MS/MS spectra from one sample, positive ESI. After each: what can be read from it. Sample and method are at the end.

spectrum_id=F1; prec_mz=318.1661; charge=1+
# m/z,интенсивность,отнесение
60.045,2,
70.065,6,C4H8N+
72.081,15,C4H10N+
75.056,2,
84.045,4,
84.081,2,
86.097,100,C5H12N+
87.055,3,
87.100,5,
88.039,2,
90.055,3,
102.055,5,C4H8NO2+
104.053,2,
116.071,2,
120.081,3,
130.050,4,C5H8NO3+
143.118,23,C7H15N2O+
144.122,2,
148.061,12,C5H10NO4+
157.134,5,C8H17N2O+
159.092,5,C10H11N2+
170.045,2,
170.060,2,
171.113,5,C8H15N2O2+
173.093,3,
173.129,25,C8H17N2O2+
183.113,9,C9H15N2O2+
185.165,9,C10H21N2O+
187.072,4,
187.108,3,
201.124,19,C9H17N2O3+
205.082,9,C7H13N2O5+
213.160,3,
215.139,2,
229.119,14,C10H17N2O4+ loss of C3H7NO2
302.171,2,
ID: Likely formula C13H23N3O6 ([M+H]+, ion C13H24N3O6+). Retention 35 s.

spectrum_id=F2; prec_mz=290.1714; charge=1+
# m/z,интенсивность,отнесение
60.045,4,
70.066,3,
72.081,7,C4H10N+
74.060,10,C3H8NO+
75.056,3,
84.045,3,
84.081,4,
85.029,3,
86.097,89,C5H12N+
87.055,5,C3H7N2O+
87.100,5,
100.076,2,
102.055,5,C4H8NO2+
110.072,3,
120.066,23,C4H10NO3+
120.081,7,C8H10N+
129.103,2,
130.051,3,
136.076,3,
143.118,100,C7H15N2O+
144.122,6,
145.098,3,
159.077,3,
166.087,4,
171.113,18,C8H15N2O2+
173.129,37,C8H17N2O2+
174.132,2,
177.088,4,
187.072,3,
187.145,6,C9H19N2O2+
201.124,7,C9H17N2O3+ loss of C3H7NO2
215.140,6,C10H19N2O3+ loss of C2H5NO2
222.044,12,
240.055,6,
250.039,5,
272.161,12,C12H22N3O4+ loss of H2O
ID: Likely formula C12H23N3O5 ([M+H]+, ion C12H24N3O5+). Likely class: Carboxylic acids and derivatives. Retention 36 s.
Ranked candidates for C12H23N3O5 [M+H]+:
- Leu-Ser-Ala, CC(C)CC(N)C(=O)NC(CO)C(=O)NC(C)C(=O)O: 0.08
- Ser-Leu-Ala, CC(C)CC(NC(=O)C(N)CO)C(=O)NC(C)C(=O)O: 0.07
- Gly-Leu-Thr, CC(C)CC(NC(=O)CN)C(=O)NC(C(=O)O)C(C)O: 0.06
- other: 0.79

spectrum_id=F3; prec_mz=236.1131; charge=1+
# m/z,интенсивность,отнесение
57.034,6,C3H5O+
69.070,3,
70.066,14,
72.081,18,
74.060,4,
84.045,3,
84.081,19,
86.097,26,
87.055,2,
110.072,4,
117.055,3,
120.081,100,
121.085,3,
126.055,3,
129.103,10,
130.087,7,
136.076,3,
136.932,2,
138.053,7,
140.069,5,
141.103,2,
146.060,3,
147.033,3,
147.113,8,
154.942,5,
156.077,3,
159.065,60,C7H11O4+ loss of C2H7NO2
160.069,5,
172.944,3,
172.953,15,
173.129,3,
175.119,3,
190.954,3,
190.964,6,
195.969,6,
201.124,2,
ID: Ion formula C9H18NO6+; adduct and structure open. Retention 36 s.

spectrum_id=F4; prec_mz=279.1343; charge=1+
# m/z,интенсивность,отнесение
70.065,17,C4H8N+ pyrrolinium (proline/pyrrolidine immonium)
72.081,12,C4H10N+
86.097,3,C5H12N+
91.054,4,C7H7+ benzyl/tropylium
114.055,4,C5H8NO2+ (piece *N1CCCC1C(=O)O)
116.071,100,C5H10NO2+ (piece *N1CCCC1C(=O)O)
117.074,6,
119.050,6,C8H7O+
120.081,2,C8H10N+ phenylalanine immonium
121.065,2,C8H9O+
123.079,2,
136.076,96,C8H10NO+ tyrosine immonium
137.080,9,
147.045,4,C9H7O2+
182.082,2,
262.108,3,C14H16NO4+ loss of NH3
279.134,12,C14H19N2O4+ (precursor)
ID: [M+H]+ of tyrosyl-proline (C14H18N2O4); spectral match. NC(Cc1ccc(O)cc1)C(=O)N1CCCC1C(=O)O. Compound class: Organic acids and derivatives / Carboxylic acids and derivatives. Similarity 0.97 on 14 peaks. Retention 38 s.

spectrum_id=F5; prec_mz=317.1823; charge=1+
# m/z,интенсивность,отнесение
70.065,23,C4H8N+
72.081,21,C4H10N+
75.056,48,C2H7N2O+
84.045,12,C4H6NO+
84.081,6,C5H10N+
86.097,100,C5H12N+
87.100,5,
102.055,6,C4H8NO2+
116.071,12,C5H10NO2+
124.040,4,C6H6NO2+
129.066,16,C5H9N2O2+
132.102,7,C6H14NO2+
141.066,15,C6H9N2O2+
141.103,6,C7H13N2O+
143.118,17,C7H15N2O+
148.061,9,C5H10NO4+
152.035,14,C7H6NO3+
157.134,5,C8H17N2O+
158.093,6,C6H12N3O2+
159.092,7,C10H11N2+
169.061,38,C7H9N2O3+
171.113,5,C8H15N2O2+
183.113,11,C9H15N2O2+
185.165,7,C10H21N2O+
186.088,37,C7H12N3O3+
187.072,4,C7H11N2O4+
187.092,4,
187.109,5,C8H15N2O3+
197.129,7,C10H17N2O2+
201.124,39,C9H17N2O3+
203.103,4,
205.082,6,C7H13N2O5+
227.089,4,
229.119,15,C10H17N2O4+ loss of C3H8N2O
243.134,8,C11H19N2O4+ loss of C2H6N2O
254.150,4,
ID: Likely formula C13H24N4O5 ([M+H]+, ion C13H25N4O5+). Likely class: Carboxylic acids and derivatives. Retention 41 s.

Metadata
Organism or sample type: Mus musculus
MS platform: Q-Exactive
Sample metadata: material: feces
Study: assorted dataset
